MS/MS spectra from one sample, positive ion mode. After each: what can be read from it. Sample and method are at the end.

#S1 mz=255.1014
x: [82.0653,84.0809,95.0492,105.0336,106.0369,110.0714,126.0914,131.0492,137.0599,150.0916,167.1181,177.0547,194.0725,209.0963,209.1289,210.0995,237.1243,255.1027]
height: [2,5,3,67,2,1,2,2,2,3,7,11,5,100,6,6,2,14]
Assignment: [M+H]+, C16H14O3, c1ccccc1C(=O)c1cccc(C(C)C(=O)O)c1, Ketoprofen [level 2]. Eluted at 1.3 min.
Annotated peaks: 105.0336: C7H5O+ benzoyl | 131.0492: C9H7O+ | 177.0547: C10H9O3+ (*C(=O)c1cccc(C(C)C(=O)O)c1) | 209.0963: C15H13O+ (CH2O2 lost) | 255.1027: C16H15O3+ precursor

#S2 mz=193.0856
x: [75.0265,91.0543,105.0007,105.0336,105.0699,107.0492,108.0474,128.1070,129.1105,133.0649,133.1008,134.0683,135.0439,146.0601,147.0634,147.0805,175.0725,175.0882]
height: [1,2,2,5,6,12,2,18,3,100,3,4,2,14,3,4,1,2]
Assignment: Ion formula C11H13O3+; adduct and structure open. Eluted at 1.3 min.
Annotated peaks: 105.0336: C7H5O+ (C4H8O2 lost) | 105.0699: C8H9+ (C3H4O3 lost) | 107.0492: C7H7O+ (C4H6O2 lost) | 133.0649: C9H9O+ (C2H4O2 lost) | 147.0805: C10H11O+ (CH2O2 lost)

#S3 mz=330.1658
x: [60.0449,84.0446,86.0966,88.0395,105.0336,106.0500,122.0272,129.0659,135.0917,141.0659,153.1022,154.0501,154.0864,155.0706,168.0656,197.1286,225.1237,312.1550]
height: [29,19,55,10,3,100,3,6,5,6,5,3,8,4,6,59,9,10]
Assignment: Ion formula C14H24N3O6+; adduct and structure open. Class: Carboxylic acids and derivatives. Eluted at 1.3 min.
Ranked candidates: Glu-Leu-Ser, CC(C)CC(NC(=O)C(N)CCC(=O)O)C(=O)NC(CO)C(=O)O as [M+H-H2O]+, p=12% | CC(C)CC(NC(=O)C1CCC(=O)N1)C(=O)NC(CO)C(=O)O as [M+H]+ (in silico), p=7% | Glu-Ile-Ser, CCC(C)C(NC(=O)C(N)CCC(=O)O)C(=O)NC(CO)C(=O)O as [M+H-H2O]+, p=4% | something else, p=77%
Annotated peaks: 60.0449: C2H6NO+ | 84.0446: C4H6NO+ | 86.0966: C5H12N+ | 88.0395: C3H6NO2+ | 106.0500: C3H8NO3+ | 129.0659: C5H9N2O2+ | 135.0917: C8H11N2+ | 141.0659: C6H9N2O2+ | 153.1022: C8H13N2O+ | 154.0864: C8H12NO2+ | 155.0706: C8H11O3+ | 168.0656: C8H10NO3+ | 197.1286: C10H17N2O2+ | 225.1237: C11H17N2O3+ | 312.1550: C14H22N3O5+ (H2O lost)

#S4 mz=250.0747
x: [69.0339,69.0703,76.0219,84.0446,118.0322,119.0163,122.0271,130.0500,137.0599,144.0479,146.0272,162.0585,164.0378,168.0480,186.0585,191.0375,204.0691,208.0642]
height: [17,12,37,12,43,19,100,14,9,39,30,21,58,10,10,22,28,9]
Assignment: C9H16NO5S+; most likely C9H15NO5S as [M+H]+. No structure assigned. Class: Carboxylic acids and derivatives. Eluted at 1.3 min.
Ranked candidates for C9H15NO5S [M+H]+: CC(=O)NC(CSCC(C)C(=O)O)C(=O)O, p=35% | 3-[(2R)-2-acetamido-2-carboxyethyl]sulfanylbutanoic acid, CC(=O)NC(CSC(C)CC(=O)O)C(=O)O, p=26% | something else, p=39%
Annotated peaks: 69.0339: C4H5O+ | 69.0703: C5H9+ | 76.0219: C2H6NS+ | 84.0446: C4H6NO+ | 118.0322: C4H8NOS+ | 119.0163: C4H7O2S+ | 122.0271: C3H8NO2S+ | 130.0500: C5H8NO3+ | 137.0599: C8H9O2+ | 144.0479: C6H10NOS+ | 146.0272: C5H8NO2S+ | 162.0585: C6H12NO2S+ (C3H4O3 lost) | 164.0378: C5H10NO3S+ (C4H6O2 lost) | 168.0480: C8H10NOS+ (CH6O4 lost) | 186.0585: C8H12NO2S+ (CH2O2 + H2O lost) | 191.0375: C7H11O4S+ (C2H5NO lost) | 204.0691: C8H14NO3S+ (CH2O2 lost) | 208.0642: C7H14NO4S+ (C2H2O lost)

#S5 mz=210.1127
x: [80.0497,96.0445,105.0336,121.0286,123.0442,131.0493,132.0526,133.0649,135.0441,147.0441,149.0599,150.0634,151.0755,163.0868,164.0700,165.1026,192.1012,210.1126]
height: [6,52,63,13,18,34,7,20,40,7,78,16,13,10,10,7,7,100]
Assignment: Ion formula C11H16NO3+; adduct and structure open. Eluted at 1.3 min.
Annotated peaks: 80.0497: C5H6N+ | 96.0445: C5H6NO+ | 105.0336: C7H5O+ | 121.0286: C7H5O2+ (C4H11NO lost) | 123.0442: C7H7O2+ (C4H9NO lost) | 131.0493: C9H7O+ (C2H9NO2 lost) | 133.0649: C9H9O+ (C2H7NO2 lost) | 135.0441: C8H7O2+ (C3H9NO lost) | 147.0441: C9H7O2+ (C2H9NO lost) | 149.0599: C9H9O2+ (C2H7NO lost) | 151.0755: C9H11O2+ (C2H5NO lost) | 164.0700: C9H10NO2+ (C2H6O lost) | 192.1012: C11H14NO2+ (H2O lost) | 210.1126: C11H16NO3+ precursor

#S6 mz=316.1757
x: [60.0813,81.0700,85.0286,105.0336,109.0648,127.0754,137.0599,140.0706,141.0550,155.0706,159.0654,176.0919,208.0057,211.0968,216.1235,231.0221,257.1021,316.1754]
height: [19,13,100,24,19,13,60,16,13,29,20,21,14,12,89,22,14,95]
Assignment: Fragments are those of a acylcarnitine. Mass fits CAR 8:2;O2, C15H25NO6, as [M+H]+. Eluted at 1.4 min.
Annotated peaks: 60.0813: C3H10N+ | 81.0700: C6H9+ | 85.0286: C4H5O2+ | 105.0336: C7H5O+ | 109.0648: C7H9O+ | 127.0754: C7H11O2+ | 137.0599: C8H9O2+ | 140.0706: C7H10NO2+ | 141.0550: C7H9O3+ | 155.0706: C8H11O3+ | 159.0654: C7H11O4+ | 176.0919: C7H14NO4+ | 211.0968: C11H15O4+ | 216.1235: C10H18NO4+ | 257.1021: C12H17O6+ (C3H9N lost) | 316.1754: C15H26NO6+ precursor

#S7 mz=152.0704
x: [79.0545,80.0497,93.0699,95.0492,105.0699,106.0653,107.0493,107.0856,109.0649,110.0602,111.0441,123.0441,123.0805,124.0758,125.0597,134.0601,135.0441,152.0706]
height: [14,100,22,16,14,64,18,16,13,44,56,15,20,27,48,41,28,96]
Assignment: Ion formula C8H10NO2+; adduct and structure open. Eluted at 1.4 min.
Annotated peaks: 79.0545: C6H7+ (C2H3NO2 lost) | 80.0497: C5H6N+ (C3H4O2 lost) | 93.0699: C7H9+ (CHNO2 lost) | 95.0492: C6H7O+ (C2H3NO lost) | 106.0653: C7H8N+ (CH2O2 lost) | 107.0493: C7H7O+ (CH3NO lost) | 109.0649: C7H9O+ (HNCO lost) | 110.0602: C6H8NO+ (C2H2O lost) | 111.0441: C6H7O2+ (C2H3N lost) | 123.0441: C7H7O2+ (CH3N lost) | 124.0758: C7H10NO+ (CO lost) | 125.0597: C7H9O2+ (HCN lost) | 134.0601: C8H8NO+ (H2O lost) | 135.0441: C8H7O2+ (NH3 lost) | 152.0706: C8H10NO2+ precursor

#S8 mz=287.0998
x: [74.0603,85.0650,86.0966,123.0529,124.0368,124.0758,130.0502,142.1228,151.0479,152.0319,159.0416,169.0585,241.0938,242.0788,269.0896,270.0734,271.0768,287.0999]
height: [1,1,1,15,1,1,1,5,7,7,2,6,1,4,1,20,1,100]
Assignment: [M+Na]+ of Phenylacetylglutamine (C13H16N2O4); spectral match. NC(=O)CCC(NC(=O)Cc1ccccc1)C(=O)O Isomers are not excluded. Belongs to Carboxylic acids and derivatives. Eluted at 1.5 min.
Annotated peaks: 123.0529: C4H8N2NaO+ | 151.0479: C5H8N2NaO2+ | 152.0319: C5H7NNaO3+ | 169.0585: C5H10N2NaO3+ | 270.0734: C13H13NNaO4+ (NH3 lost) | 287.0999: C13H16N2NaO4+ precursor

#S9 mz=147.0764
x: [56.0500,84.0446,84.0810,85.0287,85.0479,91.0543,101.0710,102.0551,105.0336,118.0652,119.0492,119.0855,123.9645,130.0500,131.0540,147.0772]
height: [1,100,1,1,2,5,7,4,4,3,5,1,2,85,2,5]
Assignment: Neutral formula C5H10N2O3 ([M+H]+); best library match Glutamine, SMILES NC(=O)CCC(N)C(=O)O. Isomers are not excluded. Belongs to Carboxylic acids and derivatives. Eluted at 1.5 min.
Annotated peaks: 56.0500: C3H6N+ (C2H5NO3 lost) | 84.0446: C4H6NO+ (CH5NO2 lost) | 85.0287: C4H5O2+ (CH6N2O lost) | 101.0710: C4H9N2O+ (CH2O2 lost) | 102.0551: C4H8NO2+ (CH3NO lost) | 130.0500: C5H8NO3+ (NH3 lost) | 147.0772: C5H11N2O3+ precursor

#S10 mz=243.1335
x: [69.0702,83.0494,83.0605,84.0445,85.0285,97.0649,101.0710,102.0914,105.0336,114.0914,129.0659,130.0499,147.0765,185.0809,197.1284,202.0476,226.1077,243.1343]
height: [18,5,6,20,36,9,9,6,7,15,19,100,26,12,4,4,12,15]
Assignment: C11H19N2O4+; most likely C11H18N2O4 as [M+H]+. No structure assigned. Class: Carboxylic acids and derivatives. Eluted at 1.5 min.
Annotated peaks: 69.0702: C5H9+ | 83.0494: C5H7O+ | 83.0605: C4H7N2+ | 84.0445: C4H6NO+ | 85.0285: C4H5O2+ | 97.0649: C6H9O+ | 101.0710: C4H9N2O+ | 102.0914: C5H12NO+ | 105.0336: C7H5O+ | 114.0914: C6H12NO+ | 129.0659: C5H9N2O2+ | 130.0499: C5H8NO3+ | 147.0765: C5H11N2O3+ (C6H8O lost) | 185.0809: C9H13O4+ (C2H6N2 lost) | 226.1077: C11H16NO4+ (NH3 lost) | 243.1343: C11H19N2O4+ precursor

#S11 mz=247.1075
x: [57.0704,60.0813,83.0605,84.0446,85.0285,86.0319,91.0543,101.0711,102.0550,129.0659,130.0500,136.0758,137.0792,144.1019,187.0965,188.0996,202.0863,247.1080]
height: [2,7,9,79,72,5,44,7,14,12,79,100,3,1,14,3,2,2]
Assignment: C13H16N2O4, seen as [M+H-H2O]+; assigned to Phenylacetylglutamine, NC(=O)CCC(NC(=O)Cc1ccccc1)C(=O)O. Class: Carboxylic acids and derivatives. Eluted at 1.5 min.
Ranked candidates: Phenylacetylglutamine, NC(=O)CCC(NC(=O)Cc1ccccc1)C(=O)O as [M+H-H2O]+, p=90% | Antineoplaston A10, O=C1CCC(NC(=O)Cc2ccccc2)C(=O)N1 as [M+H]+, p=7% | something else, p=3%
Annotated peaks: 60.0813: C3H10N+ | 83.0605: C4H7N2+ | 84.0446: C4H6NO+ | 85.0285: C4H5O2+ | 91.0543: C7H7+ benzyl/tropylium | 101.0711: C4H9N2O+ | 102.0550: C4H8NO2+ | 129.0659: C5H9N2O2+ | 130.0500: C5H8NO3+ (*C(CCC(N)=O)C(=O)O) | 136.0758: C8H10NO+ (*NC(=O)Cc1ccccc1) | 247.1080: C13H15N2O3+ precursor

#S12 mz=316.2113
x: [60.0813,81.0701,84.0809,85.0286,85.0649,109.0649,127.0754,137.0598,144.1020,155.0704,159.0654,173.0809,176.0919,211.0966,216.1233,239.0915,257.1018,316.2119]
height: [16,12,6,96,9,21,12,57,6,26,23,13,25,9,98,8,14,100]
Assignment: [M+H]+ of CAR 9:1;O, C16H29NO5 (rule-based lipid annotation). Only the carbons, unsaturation and extra oxygens of the chain are known. Eluted at 1.5 min.
Annotated peaks: 60.0813: C3H10N+ | 81.0701: C6H9+ | 84.0809: C5H10N+ | 85.0286: C4H5O2+ | 85.0649: C5H9O+ | 109.0649: C7H9O+ | 127.0754: C7H11O2+ | 137.0598: C8H9O2+ | 144.1020: C7H14NO2+ | 155.0704: C8H11O3+ | 159.0654: C7H11O4+ | 173.0809: C8H13O4+ | 176.0919: C7H14NO4+ | 216.1233: C10H18NO4+ | 316.2119: C16H30NO5+ precursor

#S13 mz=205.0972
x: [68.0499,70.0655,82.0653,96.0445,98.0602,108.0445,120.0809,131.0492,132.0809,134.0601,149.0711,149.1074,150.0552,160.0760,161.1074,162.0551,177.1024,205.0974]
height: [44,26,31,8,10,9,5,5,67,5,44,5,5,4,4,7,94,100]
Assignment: Ion formula C11H13N2O2+; adduct and structure open. Eluted at 1.6 min.
Annotated peaks: 68.0499: C4H6N+ | 70.0655: C4H8N+ | 82.0653: C5H8N+ | 96.0445: C5H6NO+ | 98.0602: C5H8NO+ | 108.0445: C6H6NO+ (C5H7NO lost) | 120.0809: C8H10N+ (C3H3NO2 lost) | 131.0492: C9H7O+ (C2H6N2O lost) | 132.0809: C9H10N+ (C2H3NO2 lost) | 134.0601: C8H8NO+ (C3H5NO lost) | 149.0711: C8H9N2O+ (C3H4O lost) | 149.1074: C9H13N2+ (C2O2 lost) | 150.0552: C8H8NO2+ (C3H5N lost) | 161.1074: C10H13N2+ (CO2 lost) | 162.0551: C9H8NO2+ (C2H5N lost) | 177.1024: C10H13N2O+ (CO lost) | 205.0974: C11H13N2O2+ precursor

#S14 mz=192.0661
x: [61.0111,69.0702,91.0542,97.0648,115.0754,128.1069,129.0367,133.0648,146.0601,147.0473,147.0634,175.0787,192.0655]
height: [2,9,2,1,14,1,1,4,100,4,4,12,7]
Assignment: C10H10NO3+; most likely C10H9NO3 as [M+H]+. No structure assigned. Class: Indoles and derivatives. Eluted at 1.6 min.
Annotated peaks: 146.0601: C9H8NO+ (CH2O2 lost) | 192.0655: C10H10NO3+ precursor

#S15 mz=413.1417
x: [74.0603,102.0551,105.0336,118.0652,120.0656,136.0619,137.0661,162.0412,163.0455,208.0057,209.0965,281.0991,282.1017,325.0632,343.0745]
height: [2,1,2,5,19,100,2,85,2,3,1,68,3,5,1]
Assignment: [M+H]+, C15H20N6O8, CC(O)C(NC(=O)Nc1ncnc2c1ncn2C1OC(CO)C(O)C1O)C(=O)O, N6-Threonylcarbamoyladenosine [level 2]. Eluted at 1.6 min.
Annotated peaks: 74.0603: C3H8NO+ | 102.0551: C4H8NO2+ | 120.0656: C4H10NO3+ (*NC(C(=O)O)C(C)O) | 136.0619: C5H6N5+ protonated adenine | 162.0412: C6H4N5O+ | 281.0991: C10H13N6O4+ (*n1cnc2c(NC(=O)NC(C(=O)O)C(C)O)ncnc21)

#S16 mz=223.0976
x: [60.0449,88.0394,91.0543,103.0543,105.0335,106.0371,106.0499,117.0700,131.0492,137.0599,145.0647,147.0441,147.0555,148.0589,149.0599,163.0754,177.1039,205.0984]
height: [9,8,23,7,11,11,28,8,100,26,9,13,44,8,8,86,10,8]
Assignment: Ion formula C12H15O4+; adduct and structure open. May be an in-source fragment. Eluted at 1.7 min.
Annotated peaks: 91.0543: C7H7+ | 103.0543: C8H7+ | 105.0335: C7H5O+ | 117.0700: C9H9+ | 131.0492: C9H7O+ (C3H8O3 lost) | 137.0599: C8H9O2+ (C4H6O2 lost) | 145.0647: C10H9O+ (C2H6O3 lost) | 147.0441: C9H7O2+ (C3H8O2 lost) | 163.0754: C10H11O2+ (C2H4O2 lost)

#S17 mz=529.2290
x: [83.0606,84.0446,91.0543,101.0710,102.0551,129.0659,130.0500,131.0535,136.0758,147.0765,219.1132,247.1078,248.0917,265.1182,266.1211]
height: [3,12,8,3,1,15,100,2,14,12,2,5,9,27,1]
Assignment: Ion formula C26H33N4O8+; adduct and structure open. Class: Carboxylic acids and derivatives. Eluted at 1.7 min.
Ranked candidates for C13H16N2O4 [2M+H]+: Phenylacetylglutamine, NC(=O)CCC(NC(=O)Cc1ccccc1)C(=O)O, p=30% | something else, p=70%
Annotated peaks: 84.0446: C4H6NO+ | 91.0543: C7H7+ | 129.0659: C5H9N2O2+ | 130.0500: C5H8NO3+ | 136.0758: C8H10NO+ | 147.0765: C5H11N2O3+ | 247.1078: C13H15N2O3+ | 248.0917: C13H14NO4+ | 265.1182: C13H17N2O4+

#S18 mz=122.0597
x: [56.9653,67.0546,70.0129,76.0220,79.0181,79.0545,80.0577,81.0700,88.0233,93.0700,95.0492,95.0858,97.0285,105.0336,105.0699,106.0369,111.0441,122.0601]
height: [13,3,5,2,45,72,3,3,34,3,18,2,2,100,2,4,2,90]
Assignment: Ion formula C7H8NO+; adduct and structure open. Class: Benzene and substituted derivatives. Eluted at 1.7 min.
Annotated peaks: 79.0181: C5H3O+ (C2H5N lost) | 79.0545: C6H7+ (HNCO lost) | 95.0492: C6H7O+ (HCN lost) | 105.0336: C7H5O+ (NH3 lost) | 122.0601: C7H8NO+ precursor

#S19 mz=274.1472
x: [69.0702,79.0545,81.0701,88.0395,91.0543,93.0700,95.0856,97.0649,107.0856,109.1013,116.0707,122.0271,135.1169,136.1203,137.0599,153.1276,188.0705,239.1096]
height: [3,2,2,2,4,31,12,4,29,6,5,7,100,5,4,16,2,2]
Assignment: Ion formula C13H24NO3S+; adduct and structure open. Eluted at 1.8 min.
Annotated peaks: 93.0700: C7H9+ | 95.0856: C7H11+ | 97.0649: C6H9O+ | 107.0856: C8H11+ | 109.1013: C8H13+ | 116.0707: C5H10NO2+ | 122.0271: C3H8NO2S+ | 135.1169: C10H15+ | 137.0599: C8H9O2+ | 153.1276: C10H17O+

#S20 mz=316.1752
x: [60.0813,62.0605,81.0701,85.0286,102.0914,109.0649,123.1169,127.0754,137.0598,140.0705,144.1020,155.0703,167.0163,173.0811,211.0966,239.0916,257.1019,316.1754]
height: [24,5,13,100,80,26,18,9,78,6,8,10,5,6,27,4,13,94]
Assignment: Fragments are those of a acylcarnitine. Mass fits CAR 8:2;O2, C15H25NO6, as [M+H]+. Eluted at 1.8 min.
Annotated peaks: 60.0813: C3H10N+ | 62.0605: C2H8NO+ | 81.0701: C6H9+ | 85.0286: C4H5O2+ | 102.0914: C5H12NO+ | 109.0649: C7H9O+ | 123.1169: C9H15+ | 127.0754: C7H11O2+ | 137.0598: C8H9O2+ | 140.0705: C7H10NO2+ | 144.1020: C7H14NO2+ | 155.0703: C8H11O3+ | 173.0811: C8H13O4+ | 211.0966: C11H15O4+ | 239.0916: C12H15O5+ (C3H11NO lost) | 257.1019: C12H17O6+ (C3H9N lost) | 316.1754: C15H26NO6+ precursor

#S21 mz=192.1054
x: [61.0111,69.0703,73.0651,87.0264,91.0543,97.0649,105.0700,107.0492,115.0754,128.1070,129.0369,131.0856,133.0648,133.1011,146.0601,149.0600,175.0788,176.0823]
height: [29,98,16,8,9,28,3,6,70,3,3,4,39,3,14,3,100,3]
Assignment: Ion formula C8H18NO2S+; adduct and structure open. Eluted at 1.8 min.
Annotated peaks: 61.0111: C2H5S+ | 69.0703: C5H9+ | 73.0651: C4H9O+ | 87.0264: C4H7S+ | 91.0543: C7H7+ | 97.0649: C6H9O+ (C2H9NOS lost) | 115.0754: C6H11O2+ (C2H7NS lost) | 175.0788: C8H15O2S+ (NH3 lost)

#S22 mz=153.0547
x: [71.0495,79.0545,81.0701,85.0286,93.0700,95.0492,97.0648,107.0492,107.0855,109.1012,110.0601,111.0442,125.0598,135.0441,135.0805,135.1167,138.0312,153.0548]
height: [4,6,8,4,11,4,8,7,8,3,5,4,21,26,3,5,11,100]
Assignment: Ion formula C8H9O3+; adduct and structure open. Eluted at 1.8 min.
Annotated peaks: 71.0495: C4H7O+ (C4H2O2 lost) | 79.0545: C6H7+ (C2H2O3 lost) | 81.0701: C6H9+ (C2O3 lost) | 85.0286: C4H5O2+ (C4H4O lost) | 95.0492: C6H7O+ (C2H2O2 lost) | 97.0648: C6H9O+ (C2O2 lost) | 107.0492: C7H7O+ (CH2O2 lost) | 111.0442: C6H7O2+ (C2H2O lost) | 125.0598: C7H9O2+ (CO lost) | 135.0441: C8H7O2+ (H2O lost) | 138.0312: C7H6O3+• | 153.0548: C8H9O3+ precursor

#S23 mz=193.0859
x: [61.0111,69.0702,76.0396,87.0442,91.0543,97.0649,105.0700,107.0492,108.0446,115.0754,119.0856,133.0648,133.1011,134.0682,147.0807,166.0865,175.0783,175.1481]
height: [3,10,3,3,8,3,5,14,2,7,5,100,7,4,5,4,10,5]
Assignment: Ion formula C11H13O3+; adduct and structure open. Eluted at 1.8 min.
Annotated peaks: 69.0702: C5H9+ | 91.0543: C7H7+ | 105.0700: C8H9+ (C3H4O3 lost) | 107.0492: C7H7O+ (C4H6O2 lost) | 119.0856: C9H11+ (C2H2O3 lost) | 133.0648: C9H9O+ (C2H4O2 lost) | 147.0807: C10H11O+ (CH2O2 lost)

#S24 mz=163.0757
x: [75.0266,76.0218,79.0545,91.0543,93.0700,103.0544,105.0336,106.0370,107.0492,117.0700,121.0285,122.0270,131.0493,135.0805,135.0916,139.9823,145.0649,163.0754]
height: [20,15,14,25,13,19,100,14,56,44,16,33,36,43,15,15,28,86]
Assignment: Ion formula C10H11O2+; adduct and structure open. Eluted at 1.8 min.
Annotated peaks: 79.0545: C6H7+ (C4H4O2 lost) | 91.0543: C7H7+ (C3H4O2 lost) | 93.0700: C7H9+ (C3H2O2 lost) | 103.0544: C8H7+ (C2H4O2 lost) | 105.0336: C7H5O+ (C3H6O lost) | 107.0492: C7H7O+ (C3H4O lost) | 117.0700: C9H9+ (CH2O2 lost) | 121.0285: C7H5O2+ (C3H6 lost) | 131.0493: C9H7O+ (CH4O lost) | 135.0805: C9H11O+ (CO lost) | 145.0649: C10H9O+ (H2O lost) | 163.0754: C10H11O2+ precursor

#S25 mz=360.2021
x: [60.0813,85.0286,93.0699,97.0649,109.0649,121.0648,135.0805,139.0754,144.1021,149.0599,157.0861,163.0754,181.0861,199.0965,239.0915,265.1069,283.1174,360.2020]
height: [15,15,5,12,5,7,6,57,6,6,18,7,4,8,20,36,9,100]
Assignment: C17H30NO7+; most likely C17H29NO7 as [M+H]+. No structure assigned. Class: Fatty Acyls. Eluted at 1.8 min.
Annotated peaks: 60.0813: C3H10N+ | 85.0286: C4H5O2+ | 93.0699: C7H9+ | 97.0649: C6H9O+ | 109.0649: C7H9O+ | 121.0648: C8H9O+ | 135.0805: C9H11O+ | 139.0754: C8H11O2+ | 144.1021: C7H14NO2+ | 149.0599: C9H9O2+ | 157.0861: C8H13O3+ | 163.0754: C10H11O2+ | 181.0861: C10H13O3+ | 199.0965: C10H15O4+ | 265.1069: C14H17O5+ (C3H13NO2 lost) | 283.1174: C14H19O6+ (C3H11NO lost) | 360.2020: C17H30NO7+ precursor

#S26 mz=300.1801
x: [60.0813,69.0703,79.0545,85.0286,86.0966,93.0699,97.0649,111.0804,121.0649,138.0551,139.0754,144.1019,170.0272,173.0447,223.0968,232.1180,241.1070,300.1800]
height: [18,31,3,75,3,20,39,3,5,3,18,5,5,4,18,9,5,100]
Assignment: Fragments are those of a acylcarnitine. Mass fits CAR 8:2;O, C15H25NO5, as [M+H]+. The places of the oxygens and of any double bond are not determined. Eluted at 1.9 min.
Annotated peaks: 60.0813: C3H10N+ | 69.0703: C5H9+ | 79.0545: C6H7+ | 85.0286: C4H5O2+ | 93.0699: C7H9+ | 97.0649: C6H9O+ | 121.0649: C8H9O+ | 139.0754: C8H11O2+ | 144.1019: C7H14NO2+ | 173.0447: C7H9O5+ | 223.0968: C12H15O4+ (C3H11NO lost) | 232.1180: C10H18NO5+ (C5H8 lost) | 241.1070: C12H17O5+ (C3H9N lost) | 300.1800: C15H26NO5+ precursor

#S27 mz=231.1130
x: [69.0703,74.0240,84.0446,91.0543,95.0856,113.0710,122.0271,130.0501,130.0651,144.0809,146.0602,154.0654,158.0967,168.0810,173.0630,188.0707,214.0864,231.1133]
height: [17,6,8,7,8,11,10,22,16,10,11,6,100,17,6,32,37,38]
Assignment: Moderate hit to Tetrahydroharman-3-carboxylic acid, CC1NC(C(=O)O)Cc2c1[nH]c1ccccc21; C13H14N2O2 as [M+H]+. The formula is firmer than the structure. Eluted at 1.9 min.
Annotated peaks: 74.0240: C2H4NO2+ | 130.0651: C9H8N+ | 144.0809: C10H10N+ (C3H5NO2 lost) | 146.0602: C9H8NO+ (C4H7NO lost) | 154.0654: C11H8N+ (C2H7NO2 lost) | 158.0967: C11H12N+ (C2H3NO2 lost) | 168.0810: C12H10N+ (CH5NO2 lost) | 188.0707: C11H10NO2+ (C2H5N lost) | 214.0864: C13H12NO2+ (NH3 lost) | 231.1133: C13H15N2O2+ precursor

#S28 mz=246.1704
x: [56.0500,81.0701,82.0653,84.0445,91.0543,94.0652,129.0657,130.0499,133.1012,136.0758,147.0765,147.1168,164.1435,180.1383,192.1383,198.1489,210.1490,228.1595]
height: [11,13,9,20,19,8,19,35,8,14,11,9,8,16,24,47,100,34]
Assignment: Ion formula C12H24NO4+; adduct and structure open. Eluted at 1.9 min.
Annotated peaks: 56.0500: C3H6N+ | 81.0701: C6H9+ | 82.0653: C5H8N+ | 84.0445: C4H6NO+ | 91.0543: C7H7+ | 94.0652: C6H8N+ | 130.0499: C5H8NO3+ | 133.1012: C10H13+ | 147.1168: C11H15+ (CH9NO4 lost) | 164.1435: C11H18N+ (CH6O4 lost) | 180.1383: C11H18NO+ (CH6O3 lost) | 192.1383: C12H18NO+ (3 H2O lost) | 198.1489: C11H20NO2+ (CH4O2 lost) | 210.1490: C12H20NO2+ (2 H2O lost) | 228.1595: C12H22NO3+ (H2O lost)

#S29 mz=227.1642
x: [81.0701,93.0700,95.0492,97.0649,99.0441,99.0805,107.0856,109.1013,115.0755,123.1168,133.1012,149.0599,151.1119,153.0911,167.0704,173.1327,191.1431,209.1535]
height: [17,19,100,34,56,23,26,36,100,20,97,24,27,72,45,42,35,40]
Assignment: Ion formula C13H23O3+; adduct and structure open. Eluted at 1.9 min.
Annotated peaks: 81.0701: C6H9+ | 93.0700: C7H9+ | 95.0492: C6H7O+ | 97.0649: C6H9O+ | 99.0441: C5H7O2+ | 99.0805: C6H11O+ | 107.0856: C8H11+ | 109.1013: C8H13+ | 115.0755: C6H11O2+ | 123.1168: C9H15+ | 133.1012: C10H13+ (C3H10O3 lost) | 151.1119: C10H15O+ (C3H8O2 lost) | 153.0911: C9H13O2+ (C4H10O lost) | 173.1327: C13H17+ (3 H2O lost) | 191.1431: C13H19O+ (2 H2O lost) | 209.1535: C13H21O2+ (H2O lost)

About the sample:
Sample origin: Homo sapiens
MS platform: Q Exactive
Preparation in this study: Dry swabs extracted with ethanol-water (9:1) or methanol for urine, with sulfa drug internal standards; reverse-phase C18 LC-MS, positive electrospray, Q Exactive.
Run details: material: urine; extract: methanol; clinical group: healthy; method: C18 positive ESI, Q Exactive
Study: Amerindians UrbanizationGradient
Tags: feces, urine, skin, urban
